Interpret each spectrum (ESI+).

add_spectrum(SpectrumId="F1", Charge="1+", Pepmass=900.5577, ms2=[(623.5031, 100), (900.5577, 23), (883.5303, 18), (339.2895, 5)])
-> Likely formula C47H79O13P ([M+NH4]+, ion C47H83NO13P+). Class: Glycerophospholipids. Confidence 0.97. Eluted at 4.9 min.
Peaks: 339.2895 C21H39O3+ | 883.5303 C47H80O13P+ (NH3 lost) | 900.5577 C47H83NO13P+ (precursor)

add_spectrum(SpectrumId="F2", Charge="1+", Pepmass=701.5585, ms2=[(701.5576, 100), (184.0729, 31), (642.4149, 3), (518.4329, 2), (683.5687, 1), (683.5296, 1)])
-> Lipid: SM 34:2;O2 (C39H77N2O6P, [M+H]+). Eluted at 5.5 min.
Peaks: 184.0729 C5H15NO4P+ | 518.4329 C29H61NO4P+ | 701.5576 C39H78N2O6P+ (precursor)

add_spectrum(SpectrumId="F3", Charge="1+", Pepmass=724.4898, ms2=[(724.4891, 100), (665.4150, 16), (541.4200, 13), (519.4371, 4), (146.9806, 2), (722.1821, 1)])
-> Likely formula C38H72NO8P ([M+Na]+, ion C38H72NNaO8P+). Class: Glycerophospholipids. Confidence 0.99. Eluted at 5.1 min.
Peaks: 519.4371 C31H60NaO4+ | 665.4150 C35H63NaO8P+ (C3H9N lost) | 724.4891 C38H72NNaO8P+ (precursor)

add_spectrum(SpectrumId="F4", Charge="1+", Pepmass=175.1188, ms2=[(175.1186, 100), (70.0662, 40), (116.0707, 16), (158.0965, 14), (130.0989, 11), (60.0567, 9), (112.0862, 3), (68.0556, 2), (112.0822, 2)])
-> [M+H]+ of Arginine (C6H14N4O2); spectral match. N=C(N)NCCCC(N)C(=O)O. Class: Carboxylic acids and derivatives. Eluted at 2.5 min.
Peaks: 116.0707 C5H10NO2+ from *CCCC(N)C(=O)O | 175.1186 C6H15N4O2+ (precursor)

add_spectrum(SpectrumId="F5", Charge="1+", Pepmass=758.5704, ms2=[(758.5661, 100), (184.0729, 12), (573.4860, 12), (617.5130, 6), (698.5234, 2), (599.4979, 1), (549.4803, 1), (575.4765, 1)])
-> Fragments are those of a phosphatidylcholine. Mass fits PC 34:2, C42H80NO8P, as [M+H]+. Only the total of carbons and double bonds is known. Eluted at 5.3 min.
Peaks: 184.0729 C5H15NO4P+ | 573.4860 C37H65O4+ | 575.4765 C33H68O5P+ | 617.5130 C39H69O5+ | 698.5234 C40H75O7P+• | 758.5661 C42H81NO8P+ (precursor)

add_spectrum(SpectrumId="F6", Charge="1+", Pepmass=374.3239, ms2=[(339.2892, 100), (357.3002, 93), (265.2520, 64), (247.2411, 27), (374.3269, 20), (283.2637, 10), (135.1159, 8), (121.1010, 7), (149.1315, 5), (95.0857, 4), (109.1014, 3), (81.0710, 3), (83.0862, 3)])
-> Lipid MG 18:1 (C21H40O4, [M+NH4]+); chains and positions are not fixed. Confidence 0.91. Eluted at 2.8 min.
Peaks: 121.1010 C9H13+ | 135.1159 C10H15+ | 149.1315 C11H17+ | 247.2411 C18H31+ | 265.2520 C18H33O+ | 283.2637 C18H35O2+ (C3H9NO2 lost) | 339.2892 C21H39O3+ (H2O + NH3 lost) | 357.3002 C21H41O4+ (NH3 lost) | 374.3269 C21H44NO4+ (precursor)

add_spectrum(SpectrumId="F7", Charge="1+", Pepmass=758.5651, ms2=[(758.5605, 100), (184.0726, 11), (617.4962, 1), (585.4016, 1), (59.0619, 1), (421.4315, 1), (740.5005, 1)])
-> Fragments are those of a phosphatidylcholine. Mass fits PC 34:2, C42H80NO8P, as [M+H]+. Only the total of carbons and double bonds is known. Eluted at 4.2 min.
Peaks: 184.0726 C5H15NO4P+ | 758.5605 C42H81NO8P+ (precursor)

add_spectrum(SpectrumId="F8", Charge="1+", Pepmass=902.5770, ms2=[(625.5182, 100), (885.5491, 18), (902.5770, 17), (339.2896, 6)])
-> Likely formula C47H81O13P ([M+NH4]+, ion C47H85NO13P+). Confidence 1.00. Eluted at 5.3 min.
Peaks: 339.2896 C21H39O3+ | 885.5491 C47H82O13P+ (NH3 lost) | 902.5770 C47H85NO13P+ (precursor)

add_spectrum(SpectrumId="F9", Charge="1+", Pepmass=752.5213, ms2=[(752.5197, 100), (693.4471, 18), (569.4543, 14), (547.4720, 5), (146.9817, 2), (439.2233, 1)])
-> Likely formula C40H76NO8P ([M+Na]+, ion C40H76NNaO8P+). Class: Glycerophospholipids. Confidence 0.98. Eluted at 5.7 min.
Peaks: 146.9817 C2H5NaO4P+ | 693.4471 C37H67NaO8P+ (C3H9N lost) | 752.5197 C40H76NNaO8P+ (precursor)

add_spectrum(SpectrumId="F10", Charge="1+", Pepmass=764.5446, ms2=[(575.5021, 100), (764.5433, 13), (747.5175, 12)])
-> Likely formula C40H75O10P ([M+NH4]+, ion C40H79NO10P+). Class: Glycerophospholipids. Confidence 0.98. Eluted at 5.4 min.
Peaks: 575.5021 C37H67O4+ | 747.5175 C40H76O10P+ (NH3 lost) | 764.5433 C40H79NO10P+ (precursor)

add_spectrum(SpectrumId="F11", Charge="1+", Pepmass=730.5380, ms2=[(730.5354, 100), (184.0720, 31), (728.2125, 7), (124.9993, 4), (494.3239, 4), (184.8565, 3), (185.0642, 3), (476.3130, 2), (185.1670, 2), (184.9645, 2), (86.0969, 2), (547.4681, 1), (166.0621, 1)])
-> PC 32:2, C40H76NO8P, [M+H]+; phosphatidylcholine by its class-specific fragments. Only the total of carbons and double bonds is known. Eluted at 5.6 min.
Peaks: 86.0969 C5H12N+ | 124.9993 C2H6O4P+ | 184.0720 C9H12O4+• | 476.3130 C24H47NO6P+ | 494.3239 C24H49NO7P+ | 730.5354 C40H77NO8P+ (precursor)

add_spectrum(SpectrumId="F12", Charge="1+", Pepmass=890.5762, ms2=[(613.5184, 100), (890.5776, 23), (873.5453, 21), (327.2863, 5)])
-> Likely formula C46H81O13P ([M+NH4]+, ion C46H85NO13P+). Class: Glycerophospholipids. Confidence 0.99. Eluted at 5.6 min.
Peaks: 613.5184 C40H69O4+ | 873.5453 C46H82O13P+ (NH3 lost) | 890.5776 C46H85NO13P+ (precursor)

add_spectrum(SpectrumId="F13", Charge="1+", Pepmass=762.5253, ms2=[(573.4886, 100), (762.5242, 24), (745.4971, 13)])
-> Likely formula C40H73O10P ([M+NH4]+, ion C40H77NO10P+). Class: Glycerophospholipids. Confidence 0.97. Eluted at 4.9 min.
Peaks: 573.4886 C37H65O4+ | 745.4971 C40H74O10P+ (NH3 lost) | 762.5242 C40H77NO10P+ (precursor)

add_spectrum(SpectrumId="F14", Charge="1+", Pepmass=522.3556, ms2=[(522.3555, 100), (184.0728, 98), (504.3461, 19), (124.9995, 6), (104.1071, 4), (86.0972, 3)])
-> LPC 18:1, C26H52NO7P, [M+H]+; lysophosphatidylcholine by its class-specific fragments. The chain is known only by its carbons and double bonds. Eluted at 1.8 min.
Peaks: 124.9995 C2H6O4P+ | 184.0728 C5H15NO4P+ | 504.3461 C26H51NO6P+ (H2O lost) | 522.3555 C26H53NO7P+ (precursor)

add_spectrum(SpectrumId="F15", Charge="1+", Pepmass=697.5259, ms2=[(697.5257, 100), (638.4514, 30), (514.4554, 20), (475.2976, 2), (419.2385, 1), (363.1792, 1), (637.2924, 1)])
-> Lipid SM 32:1;O2 (C37H75N2O6P, [M+Na]+); chains and positions are not fixed. Confidence 0.95. Eluted at 5.4 min.
Peaks: 638.4514 C34H66NNaO6P+ (C3H9N lost) | 697.5257 C37H75N2NaO6P+ (precursor)

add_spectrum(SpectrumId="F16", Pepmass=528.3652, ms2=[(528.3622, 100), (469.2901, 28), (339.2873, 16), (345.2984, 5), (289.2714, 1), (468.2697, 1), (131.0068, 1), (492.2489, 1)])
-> No confident match or formula. Eluted at 1.7 min.

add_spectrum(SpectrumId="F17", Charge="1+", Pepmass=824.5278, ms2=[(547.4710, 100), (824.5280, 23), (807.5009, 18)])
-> Likely formula C41H75O13P ([M+NH4]+, ion C41H79NO13P+). Class: Glycerophospholipids. Confidence 1.00. Eluted at 4.5 min.
Peaks: 547.4710 C35H63O4+ | 807.5009 C41H76O13P+ (NH3 lost) | 824.5280 C41H79NO13P+ (precursor)

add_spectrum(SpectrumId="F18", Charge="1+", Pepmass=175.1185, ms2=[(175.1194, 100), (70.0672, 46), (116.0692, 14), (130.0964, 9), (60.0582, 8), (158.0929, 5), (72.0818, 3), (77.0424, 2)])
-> [M+H]+, C6H14N4O2, N=C(N)NCCCC(N)C(=O)O, Arginine [level 2]. Eluted at 5.2 min.
Peaks: 158.0929 C6H12N3O2+ (NH3 lost) | 175.1194 C6H15N4O2+ (precursor)

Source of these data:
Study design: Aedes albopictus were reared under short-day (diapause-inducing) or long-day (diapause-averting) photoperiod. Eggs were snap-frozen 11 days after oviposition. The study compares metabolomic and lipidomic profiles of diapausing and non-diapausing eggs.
Method: QTOF positive mode
Run type: pooled QC
Study: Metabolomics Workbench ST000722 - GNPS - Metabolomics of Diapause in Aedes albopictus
